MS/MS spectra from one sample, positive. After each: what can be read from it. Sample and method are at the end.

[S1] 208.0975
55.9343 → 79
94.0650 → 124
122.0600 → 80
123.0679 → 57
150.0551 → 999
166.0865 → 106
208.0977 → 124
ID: C11H14NO3+; most likely C11H13NO3 as [M+H]+. No structure assigned. (p = 0.94). Elutes at 1.6 min.
Assigned peaks: 94.0650: C6H8N+; 122.0600: C7H8NO+; 150.0551: C8H8NO2+; 166.0865: C9H12NO2+; 208.0977: precursor

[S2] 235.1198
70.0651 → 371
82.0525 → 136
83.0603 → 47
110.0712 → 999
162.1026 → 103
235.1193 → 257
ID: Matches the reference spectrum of Cyclo(his-pro). Formula C11H14N4O2, ion [M+H]+, structure O=C1NC(Cc2cnc[nH]2)C(=O)N2CCCC12. Elutes at 0.9 min.
Assigned peaks: 70.0651: C4H8N+; 83.0603: C4H7N2+; 110.0712: C5H8N3+; 162.1026: C9H12N3+; 235.1193: precursor

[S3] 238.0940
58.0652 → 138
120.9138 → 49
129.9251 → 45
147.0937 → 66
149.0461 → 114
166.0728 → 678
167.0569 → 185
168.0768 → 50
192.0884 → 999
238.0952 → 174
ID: C9H12N5O3+; most likely C9H11N5O3 as [M+H]+. No structure assigned. (p = 0.98). Elutes at 1.8 min.
Assigned peaks: 58.0652: C3H8N+; 149.0461: C6H5N4O+; 166.0728: C6H8N5O+; 167.0569: C6H7N4O2+; 192.0884: C8H10N5O+; 238.0952: precursor

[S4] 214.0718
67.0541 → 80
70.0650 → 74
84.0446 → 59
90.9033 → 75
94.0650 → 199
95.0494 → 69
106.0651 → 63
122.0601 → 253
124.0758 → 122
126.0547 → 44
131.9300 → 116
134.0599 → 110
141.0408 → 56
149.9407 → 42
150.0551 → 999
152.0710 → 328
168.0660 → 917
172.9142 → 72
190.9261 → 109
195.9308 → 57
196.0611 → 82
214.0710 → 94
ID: C9H12NO5+; most likely C9H11NO5 as [M+H]+. No structure assigned. (p = 0.95). Elutes at 0.9 min.
Assigned peaks: 67.0541: C5H7+; 70.0650: C4H8N+; 84.0446: C4H6NO+; 94.0650: C6H8N+; 95.0494: C6H7O+; 106.0651: C7H8N+; 122.0601: C7H8NO+; 124.0758: C7H10NO+; 126.0547: C6H8NO2+; 134.0599: C8H8NO+; 150.0551: C8H8NO2+; 152.0710: C8H10NO2+; 168.0660: C8H10NO3+; 196.0611: C9H10NO4+; 214.0710: precursor
Candidates for C9H11NO5 [M+H]+, with the chance of each: 0.09 Cc1ncc(CO)c(C(O)C(=O)O)c1O; 0.08 2-[3-hydroxy-4,5-bis(hydroxymethyl)-2-pyridinyl]acetic acid, O=C(O)Cc1ncc(CO)c(CO)c1O; 0.83 other

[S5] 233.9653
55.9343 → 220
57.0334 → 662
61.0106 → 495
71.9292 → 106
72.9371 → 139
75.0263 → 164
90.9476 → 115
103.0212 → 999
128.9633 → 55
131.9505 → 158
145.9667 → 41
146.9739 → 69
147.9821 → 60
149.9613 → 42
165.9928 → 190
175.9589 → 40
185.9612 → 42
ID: No confident match or formula. Elutes at 1.4 min.

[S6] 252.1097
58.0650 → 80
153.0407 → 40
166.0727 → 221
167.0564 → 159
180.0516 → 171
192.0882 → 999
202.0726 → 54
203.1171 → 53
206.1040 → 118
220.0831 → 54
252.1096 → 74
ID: C10H14N5O3+; most likely C10H13N5O3 as [M+H]+. No structure assigned. (p = 0.91). Elutes at 1.9 min.
Assigned peaks: 58.0650: C3H8N+; 153.0407: C5H5N4O2+; 166.0727: C6H8N5O+; 167.0564: C6H7N4O2+; 180.0516: C6H6N5O2+; 192.0882: C8H10N5O+; 202.0726: C9H8N5O+; 206.1040: C9H12N5O+; 220.0831: C9H10N5O2+; 252.1096: precursor

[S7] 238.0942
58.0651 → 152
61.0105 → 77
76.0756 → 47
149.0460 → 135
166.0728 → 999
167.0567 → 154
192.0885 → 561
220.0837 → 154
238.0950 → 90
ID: C9H12N5O3+; most likely C9H11N5O3 as [M+H]+. No structure assigned. (p = 0.95). Elutes at 1.2 min.
Assigned peaks: 58.0651: C3H8N+; 149.0460: C6H5N4O+; 166.0728: C6H8N5O+; 167.0567: C6H7N4O2+; 192.0885: C8H10N5O+; 220.0837: C9H10N5O2+; 238.0950: precursor

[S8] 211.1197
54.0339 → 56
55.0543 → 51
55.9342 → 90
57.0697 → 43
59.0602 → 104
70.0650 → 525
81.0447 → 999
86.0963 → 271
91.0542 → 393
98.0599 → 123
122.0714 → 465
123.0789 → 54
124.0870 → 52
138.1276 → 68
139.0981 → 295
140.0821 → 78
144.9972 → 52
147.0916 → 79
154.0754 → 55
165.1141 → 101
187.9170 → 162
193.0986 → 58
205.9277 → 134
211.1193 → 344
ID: C9H15N4O2+; most likely C9H14N4O2 as [M+H]+. No structure assigned. (p = 0.93). Elutes at 0.9 min.
Assigned peaks: 54.0339: C3H4N+; 55.0543: C4H7+; 57.0697: C4H9+; 59.0602: C2H7N2+; 70.0650: C4H8N+; 81.0447: C4H5N2+; 86.0963: C5H12N+; 91.0542: C7H7+; 98.0599: C5H8NO+; 122.0714: C6H8N3+; 124.0870: C6H10N3+; 139.0981: C6H11N4+; 140.0821: C6H10N3O+; 165.1141: C8H13N4+; 211.1193: precursor
Candidates for C9H14N4O2 [M+H]+, with the chance of each: 0.09 Cc1ncc(CNC(=O)C(C)O)c(N)n1 (in silico); 0.04 Cc1ncc(CN(C=O)CCO)c(N)n1; 0.87 other

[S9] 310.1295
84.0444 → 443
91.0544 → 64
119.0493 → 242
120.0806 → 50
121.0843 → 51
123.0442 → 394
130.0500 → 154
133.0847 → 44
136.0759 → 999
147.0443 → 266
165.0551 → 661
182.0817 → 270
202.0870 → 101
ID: C15H20NO6+; most likely C15H19NO6 as [M+H]+. No structure assigned. Class: Carboxylic acids and derivatives. (p = 0.95). Elutes at 1.8 min.
Assigned peaks: 84.0444: C4H6NO+; 91.0544: C7H7+; 119.0493: C8H7O+; 120.0806: C8H10N+; 123.0442: C7H7O2+; 130.0500: C5H8NO3+; 136.0759: C8H10NO+; 147.0443: C9H7O2+; 165.0551: C9H9O3+; 182.0817: C9H12NO3+; 202.0870: C12H12NO2+
Candidates for C15H19NO6 [M+H]+, with the chance of each: 0.07 CC(CCC(=O)NC(Cc1ccc(O)cc1)C(=O)O)C(=O)O (in silico); 0.07 O=C(O)CCCCC(=O)NC(Cc1ccc(O)cc1)C(=O)O (in silico); 0.86 other

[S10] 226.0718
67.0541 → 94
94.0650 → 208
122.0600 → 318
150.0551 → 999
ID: C10H12NO5+; most likely C10H11NO5 as [M+H]+. No structure assigned. (p = 0.96). Elutes at 1.4 min.
Assigned peaks: 67.0541: C5H7+; 94.0650: C6H8N+; 122.0600: C7H8NO+; 150.0551: C8H8NO2+

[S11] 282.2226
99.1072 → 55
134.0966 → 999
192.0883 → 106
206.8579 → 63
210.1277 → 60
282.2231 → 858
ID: C20H28N+; most likely C20H27N as [M+H]+. No structure assigned. Class: Benzene and substituted derivatives. (p = 0.90). Elutes at 1.6 min.
Assigned peaks: 134.0966: C9H12N+; 210.1277: C15H16N+; 282.2231: precursor
Candidates for C20H27N [M+H]+, with the chance of each: 0.10 DBDPA, CC(C)(C)c1ccc(Nc2ccc(C(C)(C)C)cc2)cc1; 0.04 N-phenyl-4-(2,4,4-trimethylpentan-2-yl)aniline, CC(C)(C)CC(C)(C)c1ccc(Nc2ccccc2)cc1; 0.86 other

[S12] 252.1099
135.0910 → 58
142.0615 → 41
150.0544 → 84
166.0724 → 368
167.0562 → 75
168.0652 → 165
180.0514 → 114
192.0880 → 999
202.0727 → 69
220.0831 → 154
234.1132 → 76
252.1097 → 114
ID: C10H14N5O3+; most likely C10H13N5O3 as [M+H]+. No structure assigned. (p = 0.89). Elutes at 1.9 min.
Assigned peaks: 135.0910: C8H11N2+; 142.0615: C5H8N3O2+; 150.0544: C8H8NO2+; 166.0724: C6H8N5O+; 167.0562: C6H7N4O2+; 168.0652: C8H10NO3+; 180.0514: C6H6N5O2+; 192.0880: C8H10N5O+; 202.0727: C9H8N5O+; 220.0831: C9H10N5O2+; 252.1097: precursor

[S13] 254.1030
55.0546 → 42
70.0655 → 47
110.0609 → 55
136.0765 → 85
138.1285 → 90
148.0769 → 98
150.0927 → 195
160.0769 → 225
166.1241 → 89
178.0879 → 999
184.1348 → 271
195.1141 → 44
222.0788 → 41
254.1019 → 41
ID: Unknown. Elutes at 1.8 min.

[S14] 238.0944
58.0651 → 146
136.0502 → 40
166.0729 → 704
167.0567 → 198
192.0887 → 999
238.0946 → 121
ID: C9H12N5O3+; most likely C9H11N5O3 as [M+H]+. No structure assigned. (p = 0.99). Elutes at 1.9 min.
Assigned peaks: 58.0651: C3H8N+; 136.0502: C6H6N3O+; 166.0729: C6H8N5O+; 167.0567: C6H7N4O2+; 192.0887: C8H10N5O+; 238.0946: precursor

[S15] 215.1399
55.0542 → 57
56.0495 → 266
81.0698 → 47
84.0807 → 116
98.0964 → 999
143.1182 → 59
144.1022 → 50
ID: C10H19N2O3+; most likely C10H18N2O3 as [M+H]+. No structure assigned. (p = 0.86). Elutes at 1.5 min.
Assigned peaks: 55.0542: C4H7+; 56.0495: C3H6N+; 81.0698: C6H9+; 84.0807: C5H10N+; 98.0964: C6H12N+; 143.1182: C7H15N2O+; 144.1022: C7H14NO2+

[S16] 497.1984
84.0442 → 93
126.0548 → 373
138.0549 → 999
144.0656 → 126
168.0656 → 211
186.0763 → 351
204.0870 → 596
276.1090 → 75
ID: C19H32N2O13, seen as [M+H]+. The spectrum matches (NAG)(NAM)-None, CC(=O)NC1C(OC2C(CO)OC(O)C(NC(C)=O)C2OC(C)C(=O)O)OC(CO)C(O)C1O (MSI level 2). Elutes at 1.1 min.
Assigned peaks: 84.0442: C4H6NO+; 126.0548: C6H8NO2+; 138.0549: C7H8NO2+; 144.0656: C6H10NO3+; 168.0656: C8H10NO3+; 186.0763: C8H12NO4+; 204.0870: C8H14NO5+ HexNAc oxonium

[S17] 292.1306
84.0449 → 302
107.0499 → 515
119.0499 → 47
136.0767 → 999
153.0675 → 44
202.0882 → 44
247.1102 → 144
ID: Not annotated. Elutes at 1.6 min.

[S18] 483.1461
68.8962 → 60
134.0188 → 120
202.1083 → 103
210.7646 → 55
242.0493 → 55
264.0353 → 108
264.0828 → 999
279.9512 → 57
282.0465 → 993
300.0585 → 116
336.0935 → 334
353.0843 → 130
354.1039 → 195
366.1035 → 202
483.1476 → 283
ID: Not annotated. Elutes at 2.0 min.

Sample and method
Species: Escherichia coli
MS platform: Orbitrap ID-X
Preparation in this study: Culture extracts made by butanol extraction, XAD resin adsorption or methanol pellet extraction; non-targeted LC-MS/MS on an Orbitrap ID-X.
Genotype: empty vector control
Extract: butanol
Method: Orbitrap ID-X LC-MS/MS
Data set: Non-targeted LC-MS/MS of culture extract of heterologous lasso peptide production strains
